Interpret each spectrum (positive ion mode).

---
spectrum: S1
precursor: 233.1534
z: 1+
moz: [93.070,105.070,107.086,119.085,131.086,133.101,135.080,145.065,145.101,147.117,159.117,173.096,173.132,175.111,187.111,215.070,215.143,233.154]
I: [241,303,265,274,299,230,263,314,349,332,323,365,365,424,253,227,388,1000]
annotation: ["C7H9+","C8H9+","C8H11+","C9H11+","C10H11+","C10H13+",null,"C10H9O+","C11H13+","C11H15+","C12H15+","C12H13O+","C13H17+","C12H15O+","C13H15O+",null,"C15H19O+","C15H21O2+ precursor"]
ID: Ion formula C15H21O2+; adduct and structure open. Confidence 1.00. Eluted at 4.0 min.

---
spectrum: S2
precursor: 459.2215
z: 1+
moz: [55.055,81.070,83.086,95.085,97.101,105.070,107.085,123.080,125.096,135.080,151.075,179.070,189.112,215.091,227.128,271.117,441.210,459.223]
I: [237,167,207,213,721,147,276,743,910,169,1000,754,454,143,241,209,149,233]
annotation: ["C4H7+","C6H9+","C6H11+","C7H11+","C7H13+","C8H9+","C8H11+",null,null,null,"C9H11O2+","C10H11O3+","C9H17O4+","C10H15O5+","C12H19O4+","C13H19O6+","C22H33O9+","C22H35O10+ precursor"]
ID: Ion C22H35O10+, likely [M+H]+ of C22H34O10; structure open. Confidence 0.84. Eluted at 4.0 min.

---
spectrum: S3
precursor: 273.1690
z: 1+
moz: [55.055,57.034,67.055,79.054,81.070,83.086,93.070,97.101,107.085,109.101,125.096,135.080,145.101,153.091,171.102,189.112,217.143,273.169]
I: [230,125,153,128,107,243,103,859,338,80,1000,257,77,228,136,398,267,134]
annotation: ["C4H7+","C3H5O+","C5H7+","C6H7+","C6H9+","C6H11+","C7H9+","C7H13+","C8H11+","C8H13+",null,null,"C11H13+","C9H13O2+","C9H15O3+","C9H17O4+","C11H21O4+","C14H25O5+ precursor"]
ID: Ion C14H25O5+, likely [M+H]+ of C14H24O5; structure open. Confidence 0.82. Eluted at 4.1 min.

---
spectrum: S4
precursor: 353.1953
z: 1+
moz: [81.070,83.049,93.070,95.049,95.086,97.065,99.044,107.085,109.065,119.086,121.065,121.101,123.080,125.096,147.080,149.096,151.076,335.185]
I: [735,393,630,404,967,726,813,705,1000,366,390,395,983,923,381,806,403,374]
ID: Not annotated. Eluted at 4.0 min.

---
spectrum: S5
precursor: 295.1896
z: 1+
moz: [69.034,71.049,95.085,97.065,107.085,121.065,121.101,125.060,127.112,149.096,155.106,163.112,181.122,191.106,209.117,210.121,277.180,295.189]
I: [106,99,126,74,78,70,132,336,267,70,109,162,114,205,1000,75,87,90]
annotation: ["C4H5O+","C4H7O+","C7H11+","C6H9O+","C8H11+","C8H9O+",null,"C7H9O2+","C8H15O+","C10H13O+","C9H15O2+","C11H15O+","C11H17O2+","C12H15O2+","C12H17O3+",null,"C17H25O3+","C17H27O4+ precursor"]
ID: Ion C17H27O4+, likely [M+H]+ of C17H26O4; structure open. Confidence 0.88. Eluted at 3.9 min.

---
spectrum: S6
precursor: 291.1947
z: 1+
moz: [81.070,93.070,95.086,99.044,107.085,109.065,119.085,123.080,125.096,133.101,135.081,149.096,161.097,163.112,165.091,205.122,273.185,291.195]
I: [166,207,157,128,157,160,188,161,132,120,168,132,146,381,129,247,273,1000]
annotation: ["C6H9+","C7H9+","C7H11+","C5H7O2+","C8H11+","C7H9O+","C9H11+",null,null,"C10H13+",null,"C10H13O+","C11H13O+","C11H15O+","C10H13O2+","C13H17O2+","C18H25O2+","C18H27O3+ precursor"]
ID: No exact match. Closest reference: Isopetasol, CC(C)=C1CC2(C)C(=CC1=O)CCC(O)C2C ([M+H]+ 235.1693), shifted by +56.0262 (+C3H4O). Likely C18H26O3, observed as [M+H]+. The scaffold is a hypothesis. Eluted at 4.2 min.

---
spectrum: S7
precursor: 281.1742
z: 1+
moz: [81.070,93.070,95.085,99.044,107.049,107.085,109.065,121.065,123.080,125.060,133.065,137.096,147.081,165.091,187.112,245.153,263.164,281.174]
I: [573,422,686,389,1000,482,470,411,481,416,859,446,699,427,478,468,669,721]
annotation: ["C6H9+","C7H9+","C7H11+","C5H7O2+","C7H7O+","C8H11+","C7H9O+","C8H9O+",null,"C7H9O2+","C9H9O+","C9H13O+","C10H11O+","C10H13O2+","C13H15O+","C16H21O2+","C16H23O3+","C16H25O4+ precursor"]
ID: Ion formula C16H25O4+; adduct and structure open. Confidence 1.00. Eluted at 4.2 min.

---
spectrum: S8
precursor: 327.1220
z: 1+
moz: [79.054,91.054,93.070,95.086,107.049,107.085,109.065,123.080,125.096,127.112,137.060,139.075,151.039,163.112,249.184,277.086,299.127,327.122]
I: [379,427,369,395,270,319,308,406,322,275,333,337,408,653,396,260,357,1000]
annotation: ["C6H7+","C7H7+","C7H9+","C7H11+","C7H7O+","C8H11+","C7H9O+",null,null,null,"C8H9O2+","C8H11O2+","C8H7O3+","C11H15O+",null,"C18H13O3+","C18H19O4+","C19H19O5+ precursor"]
ID: Ion formula probably C19H19O5+. Confidence 0.90. Eluted at 4.1 min.

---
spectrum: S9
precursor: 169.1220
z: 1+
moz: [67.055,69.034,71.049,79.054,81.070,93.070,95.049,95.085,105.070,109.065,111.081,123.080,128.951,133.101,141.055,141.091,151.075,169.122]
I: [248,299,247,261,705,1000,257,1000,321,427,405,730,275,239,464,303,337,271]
annotation: ["C5H7+","C4H5O+","C4H7O+","C6H7+","C6H9+","C7H9+","C6H7O+","C7H11+","C8H9+","C7H9O+","C7H11O+",null,null,"C10H13+",null,"C8H13O2+",null,"C10H17O2+ precursor"]
ID: Ion C10H17O2+, likely [M+H]+ of C10H16O2; structure open. Confidence 0.74. Eluted at 4.1 min.

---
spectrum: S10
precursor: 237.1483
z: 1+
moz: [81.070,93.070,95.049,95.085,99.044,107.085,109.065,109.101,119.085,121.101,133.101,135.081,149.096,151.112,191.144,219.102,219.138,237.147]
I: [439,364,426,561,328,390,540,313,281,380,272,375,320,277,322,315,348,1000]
annotation: ["C6H9+","C7H9+","C6H7O+","C7H11+",null,"C8H11+","C7H9O+","C8H13+","C9H11+",null,"C10H13+",null,"C10H13O+","C10H15O+","C13H19O+",null,"C14H19O2+","C14H21O3+ precursor"]
ID: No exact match. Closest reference: Dihydroartemisinin, CC1CCC2C(C)C(O)OC3OC4(C)CCC1C32OO4 ([M+H-2H2O]+ 249.1485), shifted by -12.0000 (-C). Ion formula C14H21O3+. Treat the relationship as a lead only. Eluted at 4.1 min.

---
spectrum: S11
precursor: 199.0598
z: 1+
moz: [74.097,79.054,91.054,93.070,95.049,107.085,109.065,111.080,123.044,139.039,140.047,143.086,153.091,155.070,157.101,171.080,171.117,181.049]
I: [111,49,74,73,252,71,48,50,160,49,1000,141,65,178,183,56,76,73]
annotation: [null,"C6H7+","C7H7+","C7H9+","C6H7O+",null,"C7H9O+","C7H11O+","C7H7O2+","C7H7O3+","C7H8O3+•",null,null,"C8H11O3+",null,null,null,"C9H9O4+"]
ID: Ion formula C9H11O5+; adduct and structure open. This ion alone may not settle the call. Confidence 0.97. Eluted at 3.9 min.

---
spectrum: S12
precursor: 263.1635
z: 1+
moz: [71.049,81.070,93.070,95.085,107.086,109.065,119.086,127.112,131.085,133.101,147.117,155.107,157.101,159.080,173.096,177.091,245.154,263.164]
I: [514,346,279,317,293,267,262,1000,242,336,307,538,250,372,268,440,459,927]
annotation: ["C4H7O+","C6H9+","C7H9+","C7H11+","C8H11+","C7H9O+","C9H11+","C8H15O+","C10H11+","C10H13+","C11H15+","C9H15O2+","C12H13+","C11H11O+","C12H13O+","C11H13O2+","C16H21O2+","C16H23O3+ precursor"]
ID: Ion formula C16H23O3+; adduct and structure open. Confidence 1.00. Eluted at 4.0 min.

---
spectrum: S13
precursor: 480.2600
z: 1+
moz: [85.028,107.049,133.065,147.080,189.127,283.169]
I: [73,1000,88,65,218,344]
annotation: ["C4H5O2+","C7H7O+","C9H9O+","C10H11O+","C13H17O+","C19H23O2+"]
ID: Putatively 2-[1,7-bis(4-hydroxyphenyl)heptan-3-yloxy]-6-(hydroxymethyl)oxane-3,4,5-triol (C25H34O8, [M+NH4]+): OCC1OC(OC(CCCCc2ccc(O)cc2)CCc2ccc(O)cc2)C(O)C(O)C1O Isomers are not excluded. Eluted at 3.9 min.

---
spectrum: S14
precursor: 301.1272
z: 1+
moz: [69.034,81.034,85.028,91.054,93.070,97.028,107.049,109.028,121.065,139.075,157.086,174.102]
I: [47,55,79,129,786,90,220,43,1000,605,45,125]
annotation: ["C4H5O+","C5H5O+","C4H5O2+","C7H7+","C7H9+","C5H5O2+","C7H7O+",null,"C8H9O+","C8H11O2+",null,null]
ID: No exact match. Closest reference: Bartsioside, OCC1=CCC2C=COC(OC3OC(CO)C(O)C(O)C3O)C12 ([M+H-H2O]+ 313.1282), shifted by -12.0000 (-C). Ion formula C14H21O7+. The formula is firmer than the structure. Eluted at 3.9 min.

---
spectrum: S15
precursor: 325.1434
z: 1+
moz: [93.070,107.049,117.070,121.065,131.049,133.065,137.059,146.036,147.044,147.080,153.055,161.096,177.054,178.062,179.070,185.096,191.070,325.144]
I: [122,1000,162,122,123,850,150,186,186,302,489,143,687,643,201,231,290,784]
annotation: ["C7H9+","C7H7O+","C9H9+","C8H9O+","C9H7O+","C9H9O+","C8H9O2+","C9H6O2+•","C9H7O2+","C10H11O+","C8H9O3+","C11H13O+","C10H9O3+","C10H10O3+•","C10H11O3+","C13H13O+","C11H11O3+","C20H21O4+ precursor"]
ID: Ion formula C20H21O4+; adduct and structure open. Confidence 0.99. Eluted at 4.3 min.

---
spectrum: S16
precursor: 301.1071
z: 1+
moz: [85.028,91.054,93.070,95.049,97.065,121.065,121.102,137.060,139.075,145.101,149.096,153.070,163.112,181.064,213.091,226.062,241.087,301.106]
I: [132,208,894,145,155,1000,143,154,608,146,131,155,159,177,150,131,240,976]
annotation: ["C4H5O2+","C7H7+","C7H9+","C6H7O+","C6H9O+","C8H9O+",null,"C8H9O2+","C8H11O2+","C11H13+","C10H13O+","C12H9+",null,"C13H9O+","C14H13O2+","C14H10O3+•","C15H13O3+","C17H17O5+ precursor"]
ID: Ion formula C17H17O5+; adduct and structure open. Confidence 1.00. Eluted at 4.0 min.

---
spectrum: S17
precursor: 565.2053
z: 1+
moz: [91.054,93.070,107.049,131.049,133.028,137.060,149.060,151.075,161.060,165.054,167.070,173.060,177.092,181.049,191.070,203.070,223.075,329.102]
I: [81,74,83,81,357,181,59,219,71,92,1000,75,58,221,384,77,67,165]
annotation: ["C7H7+","C7H9+","C7H7O+","C9H7O+","C8H5O2+","C8H9O2+","C9H9O2+","C9H11O2+","C10H9O2+","C9H9O3+","C9H11O3+","C11H9O2+",null,"C9H9O4+","C11H11O3+","C12H11O3+","C15H11O2+","C18H17O6+"]
ID: Ion formula C31H33O10+; adduct and structure open. Confidence 0.93. Eluted at 4.2 min.

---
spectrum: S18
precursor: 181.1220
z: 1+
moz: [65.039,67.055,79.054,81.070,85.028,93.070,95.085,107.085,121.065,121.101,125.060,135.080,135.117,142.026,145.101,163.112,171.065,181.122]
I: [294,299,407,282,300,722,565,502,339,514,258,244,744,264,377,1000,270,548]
annotation: ["C5H5+","C5H7+","C6H7+","C6H9+","C4H5O2+","C7H9+","C7H11+","C8H11+","C8H9O+",null,"C7H9O2+",null,"C10H15+",null,"C11H13+","C11H15O+",null,"C11H17O2+ precursor"]
ID: Ion C11H17O2+, likely [M+H]+ of C11H16O2; structure open. Confidence 0.85. Eluted at 3.9 min.
Possible structures for C11H16O2 [M+H]+ (probability): Dihydroactinidiolide, CC1(C)CCCC2(C)OC(=O)C=C12, p=0.15; other, p=0.85

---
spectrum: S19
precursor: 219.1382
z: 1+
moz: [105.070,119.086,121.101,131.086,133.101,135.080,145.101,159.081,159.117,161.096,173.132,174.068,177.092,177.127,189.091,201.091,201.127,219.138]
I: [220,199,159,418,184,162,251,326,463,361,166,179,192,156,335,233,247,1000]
annotation: ["C8H9+","C9H11+",null,"C10H11+","C10H13+",null,"C11H13+","C11H11O+","C12H15+","C11H13O+","C13H17+",null,"C11H13O2+","C12H17O+","C12H13O2+",null,"C14H17O+","C14H19O2+ precursor"]
ID: Ion formula C14H19O2+; adduct and structure open. Confidence 1.00. Eluted at 4.0 min.

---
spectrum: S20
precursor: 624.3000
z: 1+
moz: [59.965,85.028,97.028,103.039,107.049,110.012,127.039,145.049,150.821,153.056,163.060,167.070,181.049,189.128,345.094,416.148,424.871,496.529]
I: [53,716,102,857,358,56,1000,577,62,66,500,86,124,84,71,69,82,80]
annotation: [null,"C4H5O2+","C5H5O2+","C4H7O3+","C7H7O+",null,"C6H7O3+","C6H9O4+",null,null,"C6H11O5+","C9H11O3+","C9H9O4+","C13H17O+",null,null,null,null]
ID: Ion C31H46NO12+, likely [M+NH4]+ of C31H42O12; structure open. Confidence 0.92. Eluted at 4.1 min.
Possible structures for C31H42O12 [M+NH4]+ (probability): CC(O)(CC(=O)O)CC(=O)OCC1OC(OC(CCCCc2ccc(O)cc2)CCc2ccc(O)cc2)C(O)C(O)C1O (in silico), p=0.15; other, p=0.85

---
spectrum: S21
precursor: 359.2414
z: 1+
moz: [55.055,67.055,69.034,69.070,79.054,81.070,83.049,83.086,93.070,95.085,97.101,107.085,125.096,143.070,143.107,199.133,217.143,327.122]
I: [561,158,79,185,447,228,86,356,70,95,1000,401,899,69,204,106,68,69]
annotation: ["C4H7+","C5H7+","C4H5O+","C5H9+","C6H7+","C6H9+","C5H7O+","C6H11+","C7H9+",null,"C7H13+","C8H11+",null,"C7H11O3+","C8H15O2+",null,null,null]
ID: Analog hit: Dibutyl nonanedioate | CCCCOC(=O)CCCCCCCC(=O)OCCCC | [M+H]+ | delta +58.0055 | +C2H2O2. Formula C19H34O6, [M+H]+. The formula is firmer than the structure. Eluted at 4.2 min.

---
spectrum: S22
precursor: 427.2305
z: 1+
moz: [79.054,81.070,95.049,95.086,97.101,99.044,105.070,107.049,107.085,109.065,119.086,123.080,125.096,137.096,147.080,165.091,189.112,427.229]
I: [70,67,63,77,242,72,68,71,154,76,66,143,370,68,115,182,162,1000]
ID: Unassigned. Eluted at 3.9 min.

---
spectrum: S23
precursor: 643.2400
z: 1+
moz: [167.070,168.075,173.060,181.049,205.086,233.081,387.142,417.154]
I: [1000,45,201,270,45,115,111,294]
annotation: ["C9H11O3+",null,"C11H9O2+","C9H9O4+","C12H13O3+","C13H13O4+",null,"C22H25O8+"]
ID: Ion C33H39O13+, likely [M+H]+ of C33H38O13; structure open. Confidence 0.92. Eluted at 4.1 min.

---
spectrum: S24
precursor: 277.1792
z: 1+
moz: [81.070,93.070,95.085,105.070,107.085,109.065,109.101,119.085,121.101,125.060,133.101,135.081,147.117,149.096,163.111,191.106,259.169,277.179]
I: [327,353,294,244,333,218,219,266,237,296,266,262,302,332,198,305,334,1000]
annotation: ["C6H9+","C7H9+","C7H11+","C8H9+","C8H11+","C7H9O+","C8H13+","C9H11+",null,"C7H9O2+","C10H13+",null,"C11H15+","C10H13O+","C11H15O+","C12H15O2+","C17H23O2+","C17H25O3+ precursor"]
ID: Ion formula C17H25O3+; adduct and structure open. Confidence 1.00. Eluted at 4.1 min.

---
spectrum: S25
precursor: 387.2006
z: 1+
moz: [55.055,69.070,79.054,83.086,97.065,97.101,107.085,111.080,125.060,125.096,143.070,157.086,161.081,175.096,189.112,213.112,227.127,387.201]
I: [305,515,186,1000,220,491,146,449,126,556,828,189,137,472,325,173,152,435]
annotation: ["C4H7+","C5H9+","C6H7+","C6H11+","C6H9O+","C7H13+","C8H11+","C7H11O+","C7H9O2+",null,"C7H11O3+","C8H13O3+","C7H13O4+","C8H15O4+","C9H17O4+","C11H17O4+","C12H19O4+","C19H31O8+ precursor"]
ID: Ion formula C19H31O8+; adduct and structure open. Confidence 0.96. Eluted at 4.1 min.

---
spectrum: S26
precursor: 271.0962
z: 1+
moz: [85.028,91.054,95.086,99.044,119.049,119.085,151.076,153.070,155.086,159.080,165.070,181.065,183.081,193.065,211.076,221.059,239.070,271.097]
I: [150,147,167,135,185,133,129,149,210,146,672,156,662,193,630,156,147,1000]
annotation: ["C4H5O2+","C7H7+",null,"C5H7O2+","C8H7O+","C9H11+","C9H11O2+","C12H9+","C12H11+","C11H11O+","C13H9+","C13H9O+","C13H11O+","C14H9O+","C14H11O2+","C15H9O2+","C15H11O3+","C16H15O4+ precursor"]
ID: Ion C16H15O4+, likely [M+H]+ of C16H14O4; structure open. Confidence 0.91. Eluted at 4.1 min.
Possible structures for C16H14O4 [M+H]+ (probability): COc1cc(C=Cc2ccc(O)c(C=O)c2)ccc1O, p=0.12; COc1cc(C=Cc2ccc(O)cc2)cc(C=O)c1O (in silico), p=0.05; other, p=0.83

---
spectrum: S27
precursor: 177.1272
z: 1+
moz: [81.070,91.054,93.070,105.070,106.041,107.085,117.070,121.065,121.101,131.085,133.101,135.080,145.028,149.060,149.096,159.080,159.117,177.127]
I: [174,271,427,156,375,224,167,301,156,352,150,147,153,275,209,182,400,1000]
annotation: ["C6H9+","C7H7+","C7H9+","C8H9+","C7H6O+•","C8H11+","C9H9+","C8H9O+",null,"C10H11+","C10H13+",null,null,null,"C10H13O+",null,"C12H15+","C12H17O+ precursor"]
ID: Ion formula C12H17O+; adduct and structure open. Confidence 1.00. Eluted at 4.2 min.

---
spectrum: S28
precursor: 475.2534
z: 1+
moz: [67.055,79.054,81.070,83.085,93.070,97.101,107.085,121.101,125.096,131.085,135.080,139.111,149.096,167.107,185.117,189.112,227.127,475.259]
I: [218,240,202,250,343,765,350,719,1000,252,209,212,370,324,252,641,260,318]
annotation: ["C5H7+","C6H7+","C6H9+","C6H11+","C7H9+","C7H13+","C8H11+",null,null,"C10H11+",null,"C9H15O+","C10H13O+","C10H15O2+","C10H17O3+","C9H17O4+","C12H19O4+",null]
ID: The ion is best explained as C23H39O10+. Eluted at 4.1 min.

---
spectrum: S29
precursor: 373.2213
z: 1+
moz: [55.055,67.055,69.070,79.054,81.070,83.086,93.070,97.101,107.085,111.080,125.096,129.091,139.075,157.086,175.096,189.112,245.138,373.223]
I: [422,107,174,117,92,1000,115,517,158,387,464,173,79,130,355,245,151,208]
annotation: ["C4H7+","C5H7+","C5H9+","C6H7+","C6H9+","C6H11+","C7H9+","C7H13+","C8H11+","C7H11O+",null,"C7H13O2+","C8H11O2+","C8H13O3+","C8H15O4+","C9H17O4+","C12H21O5+","C19H33O7+ precursor"]
ID: Ion formula probably C19H33O7+. Confidence 0.88. Eluted at 4.1 min.

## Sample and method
Organism: Homo sapiens
Mass spectrometer: Q Exactive
Material: stool
Extract: ethanol-water (9:1)
Treatment: sleep restriction/sleep loss
Method: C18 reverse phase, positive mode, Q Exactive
Time: visit 1
Project: ONR Primary - Stool
MassIVE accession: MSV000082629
